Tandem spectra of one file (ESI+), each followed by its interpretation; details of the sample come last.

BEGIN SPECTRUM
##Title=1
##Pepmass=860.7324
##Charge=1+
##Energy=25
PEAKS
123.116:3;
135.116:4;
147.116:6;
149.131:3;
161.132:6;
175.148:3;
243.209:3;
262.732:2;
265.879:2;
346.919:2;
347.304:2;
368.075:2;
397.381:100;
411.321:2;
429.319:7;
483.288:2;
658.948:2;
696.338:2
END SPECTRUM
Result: [M+NH4]+ of C53H94O7: CCCCCCCCCCCCCCCCCC(=O)OCC1OC(OC2CCC3(C)C(=CCC4C3CCC3(C)C(C(C)CCC(CC)C(C)C)CCC43)C2)C(O)C(O)C1O, or an isomer much like it. Class: Steroids and steroid derivatives. (p = 0.95). Eluted at 1469 s.
Annotated peaks: 147.116: C11H15+; 161.132: C12H17+; 397.381: C29H49+; 429.319: C24H45O6+
Structure candidates for C53H94O7 [M+NH4]+, most likely first: 0.17 CCCCCCCCCCCCCCCCCC(=O)OCC1OC(OC2CCC3(C)C(=CCC4C3CCC3(C)C(C(C)CCC(CC)C(C)C)CCC43)C2)C(O)C(O)C1O; 0.03 CCCCCCCCCCCCCCCCCC(=O)OC1C(CO)OC(OC2CCC3(C)C(=CCC4C3CCC3(C)C(C(C)CCC(CC)C(C)C)CCC43)C2)C(O)C1O (in silico); 0.80 something else

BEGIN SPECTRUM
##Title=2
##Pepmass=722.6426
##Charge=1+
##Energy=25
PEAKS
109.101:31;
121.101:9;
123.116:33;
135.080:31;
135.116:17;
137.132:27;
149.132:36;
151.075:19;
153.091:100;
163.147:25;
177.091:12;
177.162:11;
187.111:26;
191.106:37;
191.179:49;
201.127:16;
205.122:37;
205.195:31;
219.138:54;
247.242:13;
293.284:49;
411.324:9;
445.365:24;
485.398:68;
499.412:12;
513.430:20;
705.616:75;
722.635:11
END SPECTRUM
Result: Likely formula C48H80O3 ([M+NH4]+, ion C48H84NO3+). (p = 0.95). Eluted at 1622 s.
Annotated peaks: 109.101: C8H13+; 121.101: C9H13+; 123.116: C9H15+; 135.080: C9H11O+; 135.116: C10H15+; 137.132: C10H17+; 149.132: C11H17+; 151.075: C9H11O2+; 153.091: C9H13O2+; 163.147: C12H19+; 177.162: C13H21+; 187.111: C13H15O+; 191.106: C12H15O2+; 191.179: C14H23+; 201.127: C14H17O+; 205.122: C13H17O2+; 205.195: C15H25+; 219.138: C14H19O2+; 411.324: C28H43O2+; 445.365: C29H49O3+; 499.412: C33H55O3+; 705.616: C48H81O3+ loss of NH3; 722.635: C48H84NO3+ (precursor)

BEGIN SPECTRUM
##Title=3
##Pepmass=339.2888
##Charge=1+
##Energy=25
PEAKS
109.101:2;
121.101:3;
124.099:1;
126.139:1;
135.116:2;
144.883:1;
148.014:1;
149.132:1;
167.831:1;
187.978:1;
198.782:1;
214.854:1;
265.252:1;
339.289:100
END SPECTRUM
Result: Ion formula C21H39O3+; adduct and structure open. (p = 0.98). Eluted at 1294 s.
Annotated peaks: 109.101: C8H13+; 121.101: C9H13+; 135.116: C10H15+; 149.132: C11H17+; 265.252: C18H33O+ loss of C3H6O2; 339.289: C21H39O3+ (precursor)
Structure candidates for C21H38O3 [M+H]+, most likely first: 0.13 Glycidyl oleate, CCCCCCCCC=CCCCCCCCC(=O)OCC1CO1; 0.87 something else

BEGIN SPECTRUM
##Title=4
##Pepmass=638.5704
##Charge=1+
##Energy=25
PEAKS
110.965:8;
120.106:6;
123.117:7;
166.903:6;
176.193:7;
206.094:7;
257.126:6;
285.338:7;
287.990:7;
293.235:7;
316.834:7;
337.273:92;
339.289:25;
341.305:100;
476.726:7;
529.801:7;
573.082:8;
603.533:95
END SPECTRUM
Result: Lipid: DG 18:0_18:2 (C39H72O5, [M+NH4]+). Double-bond positions are not determined. Eluted at 1304 s.
Annotated peaks: 123.117: C9H15+; 603.533: C39H71O4+ loss of H2O + NH3

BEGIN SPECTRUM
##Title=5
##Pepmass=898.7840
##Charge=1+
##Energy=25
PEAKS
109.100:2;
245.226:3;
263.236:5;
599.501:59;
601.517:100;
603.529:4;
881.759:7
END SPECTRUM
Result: Level 3: TG 54:5 | C57H100O6 | [M+NH4]+. Only the total of carbons and double bonds is known. Eluted at 1620 s.
Annotated peaks: 263.236: C18H31O+; 599.501: C39H67O4+; 601.517: C39H69O4+

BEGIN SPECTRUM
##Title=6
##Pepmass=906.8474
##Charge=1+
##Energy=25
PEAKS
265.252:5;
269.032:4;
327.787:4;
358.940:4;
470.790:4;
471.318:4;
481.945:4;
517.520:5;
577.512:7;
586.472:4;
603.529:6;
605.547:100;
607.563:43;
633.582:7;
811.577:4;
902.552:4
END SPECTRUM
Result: Lipid: TG 54:1 (C57H108O6, [M+NH4]+). Eluted at 1715 s.
Annotated peaks: 265.252: C18H33O+; 605.547: C39H73O4+; 607.563: C39H75O4+

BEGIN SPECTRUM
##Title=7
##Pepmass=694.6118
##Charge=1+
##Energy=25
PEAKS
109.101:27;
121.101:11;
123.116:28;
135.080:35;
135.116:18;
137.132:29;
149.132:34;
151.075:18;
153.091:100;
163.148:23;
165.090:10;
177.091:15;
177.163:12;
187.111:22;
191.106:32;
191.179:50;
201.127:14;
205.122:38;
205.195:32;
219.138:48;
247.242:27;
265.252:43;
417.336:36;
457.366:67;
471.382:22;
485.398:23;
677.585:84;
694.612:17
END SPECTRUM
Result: Likely formula C46H76O3 ([M+NH4]+, ion C46H80NO3+). Class: Prenol lipids. (p = 0.91). Eluted at 1577 s.
Annotated peaks: 109.101: C8H13+; 121.101: C9H13+; 123.116: C9H15+; 135.080: C9H11O+; 135.116: C10H15+; 137.132: C10H17+; 149.132: C11H17+; 151.075: C9H11O2+; 153.091: C9H13O2+; 163.148: C12H19+; 165.090: C10H13O2+; 177.091: C11H13O2+; 177.163: C13H21+; 187.111: C13H15O+; 191.106: C12H15O2+; 191.179: C14H23+; 201.127: C14H17O+; 205.122: C13H17O2+; 205.195: C15H25+; 219.138: C14H19O2+; 247.242: C18H31+; 265.252: C18H33O+; 457.366: C30H49O3+; 471.382: C31H51O3+; 485.398: C32H53O3+; 677.585: C46H77O3+ loss of NH3; 694.612: C46H80NO3+ (precursor)
Structure candidates for C46H76O3 [M+NH4]+, most likely first: 0.11 CCCCCCCCCCCCCCCCCC(=O)Oc1cc2c(c(C)c1C)OC(C)(CCC=C(C)CCC=C(C)CCC=C(C)C)CC2 (in silico); 0.89 something else

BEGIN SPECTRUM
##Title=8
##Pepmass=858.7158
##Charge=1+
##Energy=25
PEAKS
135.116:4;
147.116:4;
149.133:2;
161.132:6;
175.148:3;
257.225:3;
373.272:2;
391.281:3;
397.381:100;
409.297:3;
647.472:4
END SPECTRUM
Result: [M+NH4]+ of C53H92O7: Sitoindoside II, CCCCCCCCC=CCCCCCCCC(=O)OCC1OC(OC2CCC3(C)C(=CCC4C3CCC3(C)C(C(C)CCC(CC)C(C)C)CCC43)C2)C(O)C(O)C1O, or an isomer much like it. Class: Steroids and steroid derivatives. (p = 0.95). Eluted at 1421 s.
Annotated peaks: 147.116: C11H15+; 161.132: C12H17+; 397.381: C29H49+
Structure candidates for C53H92O7 [M+NH4]+, most likely first: 0.45 Sitoindoside II, CCCCCCCCC=CCCCCCCCC(=O)OCC1OC(OC2CCC3(C)C(=CCC4C3CCC3(C)C(C(C)CCC(CC)C(C)C)CCC43)C2)C(O)C(O)C1O; 0.55 something else

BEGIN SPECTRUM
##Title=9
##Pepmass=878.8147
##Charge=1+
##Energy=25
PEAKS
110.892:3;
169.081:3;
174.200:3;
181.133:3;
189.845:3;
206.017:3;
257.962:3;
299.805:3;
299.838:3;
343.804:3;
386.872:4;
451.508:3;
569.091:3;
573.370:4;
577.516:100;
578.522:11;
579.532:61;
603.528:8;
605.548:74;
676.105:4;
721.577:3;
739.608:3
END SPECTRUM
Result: triacylglycerol; TG 52:1; C55H104O6; [M+NH4]+. Eluted at 1691 s.
Annotated peaks: 577.516: C37H69O4+; 579.532: C37H71O4+; 605.548: C39H73O4+

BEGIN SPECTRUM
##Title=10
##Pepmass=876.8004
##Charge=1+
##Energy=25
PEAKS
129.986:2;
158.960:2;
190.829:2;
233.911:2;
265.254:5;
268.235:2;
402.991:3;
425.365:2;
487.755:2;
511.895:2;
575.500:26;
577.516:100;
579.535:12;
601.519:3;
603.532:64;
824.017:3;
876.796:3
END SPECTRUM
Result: Level 3: TG 52:2 | C55H102O6 | [M+NH4]+. Only the total of carbons and double bonds is known. Eluted at 1671 s.
Annotated peaks: 575.500: C37H67O4+; 577.516: C37H69O4+; 603.532: C39H71O4+; 876.796: C55H106NO6+ (precursor)

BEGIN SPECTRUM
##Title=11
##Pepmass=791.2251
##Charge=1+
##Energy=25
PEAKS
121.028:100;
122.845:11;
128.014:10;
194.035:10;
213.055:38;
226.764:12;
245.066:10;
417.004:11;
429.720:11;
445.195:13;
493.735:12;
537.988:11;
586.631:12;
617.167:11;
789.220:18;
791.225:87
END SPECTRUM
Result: Not annotated. Eluted at 1259 s.

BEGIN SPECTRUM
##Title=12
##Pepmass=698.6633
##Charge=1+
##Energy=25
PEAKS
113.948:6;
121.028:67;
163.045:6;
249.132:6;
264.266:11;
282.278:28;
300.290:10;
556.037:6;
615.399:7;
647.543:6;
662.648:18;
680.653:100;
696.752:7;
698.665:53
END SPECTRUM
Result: Likely formula C43H87NO5 ([M+H]+, ion C43H88NO5+). Class: Sphingolipids. (p = 0.96). Eluted at 1392 s.
Annotated peaks: 121.028: C7H5O2+; 264.266: C18H34N+; 282.278: C18H36NO+; 680.653: C43H86NO4+ loss of H2O; 698.665: C43H88NO5+ (precursor)

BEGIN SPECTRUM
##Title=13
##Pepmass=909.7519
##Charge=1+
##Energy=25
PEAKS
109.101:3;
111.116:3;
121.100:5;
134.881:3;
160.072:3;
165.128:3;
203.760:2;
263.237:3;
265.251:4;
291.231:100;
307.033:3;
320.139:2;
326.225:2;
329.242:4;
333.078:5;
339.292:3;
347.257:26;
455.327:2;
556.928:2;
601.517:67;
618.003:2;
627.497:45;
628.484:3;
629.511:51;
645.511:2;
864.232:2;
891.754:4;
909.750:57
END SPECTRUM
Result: Likely formula C58H100O7 ([M+H]+, ion C58H101O7+). Class: Glycerolipids. (p = 0.94). Eluted at 1603 s.
Annotated peaks: 121.100: C9H13+; 265.251: C18H33O+; 291.231: C19H31O2+; 347.257: C22H35O3+; 601.517: C39H69O4+; 627.497: C40H67O5+; 629.511: C40H69O5+; 909.750: C58H101O7+ (precursor)
Structure candidates for C58H100O7 [M+H]+, most likely first: 0.17 CCCCCC=CCC=CCCCCCCCC(=O)OC(COC(=O)CCCCCCCC=CCCCCCCCC)COC(=O)CCCCCCCCc1oc(CCCCC)cc1C (in silico); 0.83 something else

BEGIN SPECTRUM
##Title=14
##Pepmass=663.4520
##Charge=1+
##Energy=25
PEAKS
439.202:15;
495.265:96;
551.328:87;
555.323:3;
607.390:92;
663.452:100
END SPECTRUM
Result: Neutral formula C42H63O4P ([M+H]+); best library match Tris(2,4-di-tert-butylphenyl)phosphate, SMILES CC(C)(C)c1ccc(OP(=O)(Oc2ccc(C(C)(C)C)cc2C(C)(C)C)Oc2ccc(C(C)(C)C)cc2C(C)(C)C)c(C(C)(C)C)c1. Class: Organic acids and derivatives / Organic phosphoric acids and derivatives. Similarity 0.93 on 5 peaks. Eluted at 1184 s.
Annotated peaks: 439.202: C26H32O4P+; 607.390: C38H56O4P+ loss of C4H8; 663.452: C42H64O4P+ (precursor)

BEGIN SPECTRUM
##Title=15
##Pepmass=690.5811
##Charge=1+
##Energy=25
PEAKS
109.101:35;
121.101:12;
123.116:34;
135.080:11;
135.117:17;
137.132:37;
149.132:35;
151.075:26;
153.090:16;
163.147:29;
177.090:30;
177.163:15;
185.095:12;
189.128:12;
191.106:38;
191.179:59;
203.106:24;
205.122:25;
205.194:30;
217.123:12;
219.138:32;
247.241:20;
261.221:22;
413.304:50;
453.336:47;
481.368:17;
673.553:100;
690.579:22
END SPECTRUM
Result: Likely formula C46H72O3 ([M+NH4]+, ion C46H76NO3+). Class: Prenol lipids. (p = 0.81). Eluted at 1481 s.
Annotated peaks: 109.101: C8H13+; 121.101: C9H13+; 123.116: C9H15+; 135.080: C9H11O+; 135.117: C10H15+; 137.132: C10H17+; 149.132: C11H17+; 151.075: C9H11O2+; 153.090: C9H13O2+; 163.147: C12H19+; 177.090: C11H13O2+; 177.163: C13H21+; 185.095: C13H13O+; 191.106: C12H15O2+; 191.179: C14H23+; 203.106: C13H15O2+; 205.122: C13H17O2+; 205.194: C15H25+; 219.138: C14H19O2+; 247.241: C18H31+; 261.221: C18H29O+; 413.304: C27H41O3+; 673.553: C46H73O3+ loss of NH3; 690.579: C46H76NO3+ (precursor)
Structure candidates for C46H72O3 [M+NH4]+, most likely first: 0.11 CCCCCC=CCC=CCCCCCCCC(=O)Oc1cc2c(c(C)c1C)OC(C)(CCC=C(C)CCC=C(C)CCC=C(C)C)CC2 (in silico); 0.04 CCCCCC=CCC=CCCCCCCCC(=O)Oc1cc(C)c2c(c1C)CCC(C)(CCC=C(C)CCC=C(C)CCC=C(C)C)O2 (in silico); 0.85 something else

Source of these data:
Species: Hevea brasiliensis
Acquired on: Thermo LTQ XL
Run details: material: latex; strain: RRIM 600; method: positive mode, reversed phase C18; chromatography: Reversed phase; CERI L-column3 C18 Metal-Free column (100 x 2mm, 2µm); species: H. brasiliensis RRIM 600
Project: Comprehensive lipidomic analysis of six Hevea species and varieties related to latex biosynthesis
